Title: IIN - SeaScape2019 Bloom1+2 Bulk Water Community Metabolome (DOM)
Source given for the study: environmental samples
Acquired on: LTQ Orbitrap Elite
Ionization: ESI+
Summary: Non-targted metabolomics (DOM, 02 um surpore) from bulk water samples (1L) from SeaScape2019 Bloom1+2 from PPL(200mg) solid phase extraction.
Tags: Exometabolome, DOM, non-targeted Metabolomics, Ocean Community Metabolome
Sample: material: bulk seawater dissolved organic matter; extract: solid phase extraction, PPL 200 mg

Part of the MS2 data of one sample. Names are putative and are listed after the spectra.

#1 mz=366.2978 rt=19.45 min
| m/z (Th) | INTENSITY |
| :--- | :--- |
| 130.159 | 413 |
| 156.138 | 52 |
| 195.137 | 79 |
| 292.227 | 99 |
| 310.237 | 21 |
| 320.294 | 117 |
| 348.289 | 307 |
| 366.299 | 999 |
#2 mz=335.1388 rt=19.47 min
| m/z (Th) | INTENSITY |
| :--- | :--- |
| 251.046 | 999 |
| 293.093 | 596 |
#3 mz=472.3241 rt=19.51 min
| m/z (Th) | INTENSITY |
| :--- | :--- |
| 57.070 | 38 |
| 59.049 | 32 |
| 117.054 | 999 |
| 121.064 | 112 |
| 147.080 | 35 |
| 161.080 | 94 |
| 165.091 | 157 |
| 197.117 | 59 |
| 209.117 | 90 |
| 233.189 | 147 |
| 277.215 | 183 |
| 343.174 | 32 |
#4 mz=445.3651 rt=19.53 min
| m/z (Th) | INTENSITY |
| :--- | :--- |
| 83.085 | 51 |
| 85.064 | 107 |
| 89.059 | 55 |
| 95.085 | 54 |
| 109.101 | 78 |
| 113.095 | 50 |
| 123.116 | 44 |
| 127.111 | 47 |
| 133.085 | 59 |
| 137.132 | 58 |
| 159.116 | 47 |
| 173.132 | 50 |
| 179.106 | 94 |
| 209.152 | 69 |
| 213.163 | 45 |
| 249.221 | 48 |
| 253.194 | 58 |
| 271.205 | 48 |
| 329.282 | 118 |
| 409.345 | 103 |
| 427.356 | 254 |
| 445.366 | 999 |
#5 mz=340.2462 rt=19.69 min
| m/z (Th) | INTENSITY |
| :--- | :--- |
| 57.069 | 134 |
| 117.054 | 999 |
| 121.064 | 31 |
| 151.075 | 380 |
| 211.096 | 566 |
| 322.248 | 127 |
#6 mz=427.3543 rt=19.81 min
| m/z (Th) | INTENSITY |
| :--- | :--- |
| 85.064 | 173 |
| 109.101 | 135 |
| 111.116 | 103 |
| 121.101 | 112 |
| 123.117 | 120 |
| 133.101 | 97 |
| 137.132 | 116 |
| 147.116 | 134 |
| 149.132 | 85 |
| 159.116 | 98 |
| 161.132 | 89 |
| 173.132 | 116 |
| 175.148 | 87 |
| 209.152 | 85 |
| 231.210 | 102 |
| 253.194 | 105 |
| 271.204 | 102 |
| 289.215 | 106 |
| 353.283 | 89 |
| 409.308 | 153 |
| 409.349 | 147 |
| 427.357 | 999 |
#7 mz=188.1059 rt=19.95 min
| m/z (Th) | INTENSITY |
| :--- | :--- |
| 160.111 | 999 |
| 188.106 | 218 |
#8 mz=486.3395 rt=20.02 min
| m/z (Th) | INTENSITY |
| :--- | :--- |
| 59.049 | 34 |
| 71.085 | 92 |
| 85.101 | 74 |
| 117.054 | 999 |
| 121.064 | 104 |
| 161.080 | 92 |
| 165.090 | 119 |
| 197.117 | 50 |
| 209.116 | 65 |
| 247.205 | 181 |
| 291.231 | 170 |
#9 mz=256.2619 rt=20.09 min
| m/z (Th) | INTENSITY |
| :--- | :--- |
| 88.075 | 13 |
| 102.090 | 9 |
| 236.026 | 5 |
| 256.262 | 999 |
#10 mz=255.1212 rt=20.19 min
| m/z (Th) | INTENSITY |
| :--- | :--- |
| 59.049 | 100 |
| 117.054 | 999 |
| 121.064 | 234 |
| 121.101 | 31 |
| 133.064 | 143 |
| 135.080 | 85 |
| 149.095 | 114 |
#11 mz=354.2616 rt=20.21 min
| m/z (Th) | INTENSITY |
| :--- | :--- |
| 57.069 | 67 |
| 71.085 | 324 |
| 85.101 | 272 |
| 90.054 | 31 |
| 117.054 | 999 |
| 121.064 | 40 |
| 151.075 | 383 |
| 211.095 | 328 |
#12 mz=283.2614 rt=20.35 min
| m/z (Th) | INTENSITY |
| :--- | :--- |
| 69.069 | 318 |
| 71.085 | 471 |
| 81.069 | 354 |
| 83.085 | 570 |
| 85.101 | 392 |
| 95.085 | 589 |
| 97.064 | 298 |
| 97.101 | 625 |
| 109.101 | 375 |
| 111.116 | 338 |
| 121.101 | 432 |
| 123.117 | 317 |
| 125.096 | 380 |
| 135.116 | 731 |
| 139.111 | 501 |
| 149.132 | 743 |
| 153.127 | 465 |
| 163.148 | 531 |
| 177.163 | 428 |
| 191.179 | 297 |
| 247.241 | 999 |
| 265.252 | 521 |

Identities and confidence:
1 (366.2978): Ion C22H40NO3+, likely [M+H]+ of C22H39NO3; structure open.
2 (335.1388): Ion C18H24O4P+, likely [M+H]+ of C18H23O4P; structure open. Likely class: Organic phosphoric acids and derivatives. (p = 0.98).
Candidates for C18H23O4P [M+H]+, with the chance of each: bis(2-propan-2-ylphenyl) hydrogen phosphate, CC(C)c1ccccc1OP(=O)(O)Oc1ccccc1C(C)C: 6%; bis(4-propan-2-ylphenyl) hydrogen phosphate, CC(C)c1ccc(OP(=O)(O)Oc2ccc(C(C)C)cc2)cc1: 6%; bis(3-propan-2-ylphenyl) hydrogen phosphate, CC(C)c1cccc(OP(=O)(O)Oc2cccc(C(C)C)c2)c1: 6%; something else: 82%
3 (472.3241): Ion C25H46NO7+, likely [M+NH4]+ of C25H42O7; structure open. Likely class: Benzene and substituted derivatives.
Candidates for C25H42O7 [M+NH4]+, with the chance of each: COC(=O)COCCOCCOCCOCCOc1ccc(C(C)(C)CC(C)(C)C)cc1 (in silico): 21%; CCCCCCCCc1ccc(OCCOCCOCCOCCOCC(=O)OC)cc1: 4%; something else: 75%
4 (445.3651): Composition C29H49O3+; not identified further. (p = 0.97)
5 (340.2462): Composition C19H34NO4+; not identified further. Likely class: Benzene and substituted derivatives. (p = 1.00)
6 (427.3543): Composition C29H47O2+; not identified further. Likely class: Steroids and steroid derivatives. (p = 0.97)
7 (188.1059): Composition C12H14NO+; not identified further. (p = 0.99)
8 (486.3395): Composition C26H48NO7+; not identified further. (p = 0.99)
9 (256.2619): Ion C16H34NO+, likely [M+H]+ of C16H33NO; structure open.
Candidates for C16H33NO [M+H]+, with the chance of each: Palmitamide, CCCCCCCCCCCCCCCC(N)=O: 34%; something else: 66%
10 (255.1212): Composition C13H19O5+; not identified further.
11 (354.2616): Composition C20H36NO4+; not identified further.
12 (283.2614): Composition C18H35O2+; not identified further.
